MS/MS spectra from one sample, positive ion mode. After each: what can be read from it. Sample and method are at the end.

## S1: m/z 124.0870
54.035|2 C3H4N+ (loss of C3H6N2), 56.051|1 C3H6N+ (loss of C3H4N2), 68.050|1 C4H6N+ (loss of C2H4N2), 80.050|1 C5H6N+ (loss of CH4N2), 81.046|18 C4H5N2+ (loss of C2H5N), 82.053|2, 82.066|1, 83.057|3, 83.061|15 C4H7N2+ (loss of C2H3N), 95.061|1 C5H7N2+ (loss of CH3N), 96.069|1, 97.040|1, 97.077|1 C5H9N2+ (loss of HCN), 107.061|4 C6H7N2+ (loss of NH3), 124.087|100 precursor
Call: Ion formula C6H10N3+; adduct and structure open. Estimated probability 1.00. tR 7.5 min.

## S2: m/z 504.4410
57.071|4, 71.086|2, 72.878|2, 81.071|2, 85.102|2, 91.055|5 C7H7+, 95.086|3, 98.091|2, 119.049|9 C8H7O+, 130.835|2, 137.060|67 C8H9O2+, 151.075|100 C9H11O2+, 154.086|20 C8H12NO2+, 168.102|22 C9H14NO2+, 244.935|2, 381.322|9, 381.367|7, 383.062|2, 504.441|49 precursor
Call: Ion formula C32H58NO3+; adduct and structure open. Estimated probability 0.99. tR 7.5 min.

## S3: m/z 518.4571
71.086|2, 91.055|1, 119.049|4, 137.059|2, 151.075|100 C9H11O2+, 168.102|20 C9H14NO2+, 354.706|1, 381.276|1, 381.318|5, 381.361|3, 518.457|20 precursor
Call: Likely formula C33H59NO3 ([M+H]+, ion C33H60NO3+). Class: Phenols. Estimated probability 0.99. tR 7.7 min.
Chance of each structure for C33H59NO3 [M+H]+: CCCCCCCCCCCCCCCCCCCCCCCC(=O)NCCc1ccc(O)c(OC)c1 (in silico): 10% | other: 90%

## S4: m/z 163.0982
54.035|47 C3H4N+, 68.050|1, 79.055|1, 81.046|60 C4H5N2+ (loss of C4H6N2), 82.053|80, 83.061|1, 95.061|10 C5H7N2+ (loss of C3H4N2), 97.077|2, 98.072|2, 105.045|1, 120.055|1, 121.076|1, 122.072|100 C6H8N3+ (loss of C2H3N), 123.080|66 C6H9N3+•, 133.029|6, 135.045|8, 136.087|46 C7H10N3+ (loss of HCN), 140.082|13, 146.072|1, 163.098|86 precursor
Call: Ion formula C8H11N4+; adduct and structure open. Estimated probability 1.00. tR 7.7 min.

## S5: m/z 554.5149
60.045|6 C2H6NO+, 79.055|8 C6H7+, 81.071|6 C6H9+, 91.054|4, 95.086|4 C7H11+, 97.102|4 C7H13+, 121.102|8 C9H13+, 218.254|4, 264.269|9 C18H34N+, 282.281|7 C18H36NO+, 381.273|7, 381.316|20, 381.360|8, 536.504|100 C34H66NO3+ (loss of H2O), 536.829|4, 554.513|40 precursor
Call: Likely formula C34H67NO4 ([M+H]+, ion C34H68NO4+). Estimated probability 0.98. tR 7.8 min.

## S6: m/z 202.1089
79.030|18 C4H3N2+, 81.046|3, 93.045|8 C5H5N2+, 120.056|22 C6H6N3+ (loss of C4H6N2), 121.063|6, 134.071|5 C7H8N3+ (loss of C3H4N2), 161.082|100 C8H9N4+ (loss of C2H3N), 179.093|4, 184.922|3, 202.109|28 precursor
Call: Ion formula C10H12N5+; adduct and structure open. Estimated probability 1.00. tR 7.9 min.

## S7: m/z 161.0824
54.035|2, 66.035|2, 68.050|10 C4H6N+ (loss of C4H3N3), 79.030|26 C4H3N2+ (loss of C4H6N2), 81.045|2, 82.968|1, 93.045|23 C5H5N2+ (loss of C3H4N2), 95.061|3 C5H7N2+ (loss of C3H2N2), 108.056|2, 119.061|2, 120.056|67 C6H6N3+ (loss of C2H3N), 121.064|40 C6H7N3+•, 134.072|13 C7H8N3+ (loss of HCN), 138.066|8, 139.070|2, 146.006|1, 161.082|100 precursor
Call: Ion formula C8H9N4+; adduct and structure open. Estimated probability 1.00. tR 7.9 min.

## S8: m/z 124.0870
54.035|2 C3H4N+ (loss of C3H6N2), 56.050|2 C3H6N+ (loss of C3H4N2), 66.035|1, 68.050|1, 80.050|1, 81.045|22 C4H5N2+ (loss of C2H5N), 82.053|3, 83.057|4, 83.061|16 C4H7N2+ (loss of C2H3N), 95.061|1, 97.077|2 C5H9N2+ (loss of HCN), 107.061|4 C6H7N2+ (loss of NH3), 124.087|100 precursor
Call: Ion formula C6H10N3+; adduct and structure open. Estimated probability 1.00. tR 7.9 min.

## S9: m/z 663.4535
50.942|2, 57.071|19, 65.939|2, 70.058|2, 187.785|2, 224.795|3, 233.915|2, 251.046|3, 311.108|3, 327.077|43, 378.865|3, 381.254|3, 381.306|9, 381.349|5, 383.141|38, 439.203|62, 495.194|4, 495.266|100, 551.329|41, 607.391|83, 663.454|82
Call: Unassigned. tR 8.0 min.

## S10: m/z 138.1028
54.035|4 C3H4N+ (loss of C4H8N2), 56.050|47 C3H6N+ (loss of C4H6N2), 58.066|4 C3H8N+ (loss of C4H4N2), 68.050|2, 69.046|7 C3H5N2+ (loss of C4H7N), 70.030|5, 70.066|4 C4H8N+ (loss of C3H4N2), 79.030|1, 80.050|6 C5H6N+ (loss of C2H6N2), 81.045|6 C4H5N2+ (loss of C3H7N), 82.066|7 C5H8N+ (loss of C2H4N2), 83.061|4 C4H7N2+ (loss of C3H5N), 94.066|3 C6H8N+ (loss of CH4N2), 95.061|10 C5H7N2+ (loss of C2H5N), 96.012|1, 96.056|7 C4H6N3+ (loss of C3H6), 96.081|1, 97.040|15, 97.077|29 C5H9N2+ (loss of C2H3N), 98.048|1, 98.084|1, 105.026|1, 108.056|1, 109.076|1, 110.072|1, 111.056|39, 111.092|4 C6H11N2+ (loss of HCN), 121.077|23 C7H9N2+ (loss of NH3), 138.103|100 precursor
Call: Ion formula C7H12N3+; adduct and structure open. Estimated probability 1.00. tR 8.2 min.

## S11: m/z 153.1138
59.061|10 C2H7N2+ (loss of C5H6N2), 68.050|9 C4H6N+ (loss of C3H7N3), 69.046|2, 70.066|16 C4H8N+ (loss of C3H5N3), 71.061|13 C3H7N2+ (loss of C4H6N2), 83.061|2, 85.077|14 C4H9N2+ (loss of C3H4N2), 88.005|1, 89.003|11, 95.061|22 C5H7N2+ (loss of C2H6N2), 96.056|2, 96.069|1, 97.077|2, 98.008|8, 98.072|2, 109.076|5 C6H9N2+ (loss of CH4N2), 110.072|16 C5H8N3+ (loss of C2H5N), 111.044|1, 111.067|2, 111.080|8, 111.092|22 C6H11N2+ (loss of CH2N2), 112.087|100 C5H10N3+ (loss of C2H3N), 126.103|4 C6H12N3+ (loss of HCN), 136.087|38 C7H10N3+ (loss of NH3), 153.114|59 precursor
Call: Ion formula C7H13N4+; adduct and structure open. Estimated probability 1.00. tR 8.2 min.

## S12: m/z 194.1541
58.066|3, 60.046|24 C2H6NO+, 83.061|2, 85.077|2, 93.071|18 C7H9+, 95.061|2, 107.086|10 C8H11+ (loss of C4H9NO), 109.077|1, 110.072|2, 110.097|1, 111.092|2, 112.088|4, 134.097|1, 135.117|82 C10H15+ (loss of C2H5NO), 136.087|7, 136.113|11 C9H14N+ (loss of C3H6O), 141.156|1, 148.087|2, 152.144|7 C10H18N+ (loss of C2H2O), 153.113|2, 176.144|3, 177.114|5, 194.155|100 precursor
Call: Likely formula C12H19NO ([M+H]+, ion C12H20NO+). Estimated probability 0.86. tR 8.3 min.
Chance of each structure for C12H19NO [M+H]+: N-(1-adamantyl)acetamide, CC(=O)NC12CC3CC(CC(C3)C1)C2: 6% | N-(4,7,7-trimethyl-3-bicyclo[4.1.0]hept-4-enyl)acetamide, CC(=O)NC1CC2C(C=C1C)C2(C)C: 4% | other: 90%

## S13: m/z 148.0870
66.035|53 C4H4N+ (loss of C4H6N2), 67.030|5 C3H3N2+ (loss of C5H7N), 80.050|4 C5H6N+ (loss of C3H4N2), 86.065|3, 107.061|89 C6H7N2+ (loss of C2H3N), 108.069|3, 121.077|4 C7H9N2+ (loss of HCN), 123.964|4, 124.967|3, 148.087|100 precursor
Call: Ion formula C8H10N3+; adduct and structure open. Estimated probability 1.00. tR 8.3 min.

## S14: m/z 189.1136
66.035|6 C4H4N+, 107.061|100 C6H7N2+ (loss of C4H6N2), 117.144|6, 148.087|97 C8H10N3+ (loss of C2H3N), 189.113|60 precursor
Call: Ion formula C10H13N4+; adduct and structure open. Estimated probability 1.00. tR 8.3 min.

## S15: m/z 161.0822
50.014|1, 54.035|1, 66.035|2, 67.030|1, 68.050|8 C4H6N+ (loss of C4H3N3), 79.030|27 C4H3N2+ (loss of C4H6N2), 81.045|2, 93.045|25 C5H5N2+ (loss of C3H4N2), 95.061|1, 96.045|1, 107.061|1, 108.056|2, 111.056|1, 119.061|5 C7H7N2+ (loss of CH2N2), 120.056|64 C6H6N3+ (loss of C2H3N), 121.064|51 C6H7N3+•, 133.064|1, 134.072|12 C7H8N3+ (loss of HCN), 138.066|7, 161.082|100 precursor
Call: Ion formula C8H9N4+; adduct and structure open. Estimated probability 1.00. tR 8.3 min.

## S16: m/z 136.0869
54.035|7 C3H4N+ (loss of C4H6N2), 55.926|1, 60.945|1, 68.050|15 C4H6N+ (loss of C3H4N2), 73.903|1, 81.045|2 C4H5N2+ (loss of C3H5N), 83.061|2, 95.061|47 C5H7N2+ (loss of C2H3N), 96.069|45, 107.061|2 C6H7N2+ (loss of CH3N), 109.076|41 C6H9N2+ (loss of HCN), 117.871|1, 119.061|1, 132.997|1, 136.087|100 precursor
Call: Ion formula C7H10N3+; adduct and structure open. Estimated probability 1.00. tR 8.3 min.

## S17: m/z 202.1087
79.030|9 C4H3N2+, 93.045|9 C5H5N2+, 120.056|32 C6H6N3+ (loss of C4H6N2), 161.082|100 C8H9N4+ (loss of C2H3N), 162.090|3, 165.088|4, 179.008|4, 179.093|6, 202.109|38 precursor
Call: Ion formula C10H12N5+; adduct and structure open. Estimated probability 1.00. tR 8.3 min.

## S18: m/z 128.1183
58.066|1, 59.061|3, 70.066|24 C4H8N+ (loss of C2H6N2), 84.082|1, 85.077|7 C4H9N2+ (loss of C2H5N), 86.061|1, 111.092|100 C6H11N2+ (loss of NH3), 128.119|16 precursor
Call: Ion formula C6H14N3+; adduct and structure open. Estimated probability 1.00. tR 8.3 min.
Chance of each structure for C6H13N3 [M+H]+: (2-methyl-1,4,5,6-tetrahydropyrimidin-6-yl)methanamine, CC1=NCCC(CN)N1: 13% | 3-(3-aminopropylamino)propanenitrile, N#CCCNCCCN: 6% | other: 81%

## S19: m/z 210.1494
58.066|59 C3H8N+, 60.045|15 C2H6NO+, 81.071|4 C6H9+, 100.076|46 C5H10NO+, 105.070|5 C8H9+, 109.102|4, 123.117|15 C9H15+ (loss of C3H5NO2), 133.102|100 C10H13+ (loss of C2H7NO2), 150.128|3, 151.112|12 C10H15O+ (loss of C2H5NO), 170.833|3, 210.149|49 precursor
Call: Ion formula C12H20NO2+; adduct and structure open. Estimated probability 0.99. tR 8.4 min.

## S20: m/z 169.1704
59.061|1, 70.066|1, 72.082|5 C4H10N+ (loss of C6H11N), 81.071|1, 84.082|2 C5H10N+ (loss of C5H11N), 96.082|1, 98.097|14 C6H12N+ (loss of C4H9N), 100.113|2 C6H14N+ (loss of C4H7N), 111.093|1, 116.110|1, 124.113|29 C8H14N+ (loss of C2H7N), 126.128|11 C8H16N+ (loss of C2H5N), 127.123|1, 141.140|1, 167.155|2, 169.170|100 precursor
Call: Likely formula C10H20N2 ([M+H]+, ion C10H21N2+). Estimated probability 0.89. tR 8.4 min.

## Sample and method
Source: Berberis julianae
MS platform: Q Exactive
Extract: ethyl acetate (100%)
Method: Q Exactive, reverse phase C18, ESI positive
Material: leaves
Dataset: sdiv ecometabolomics toydataset
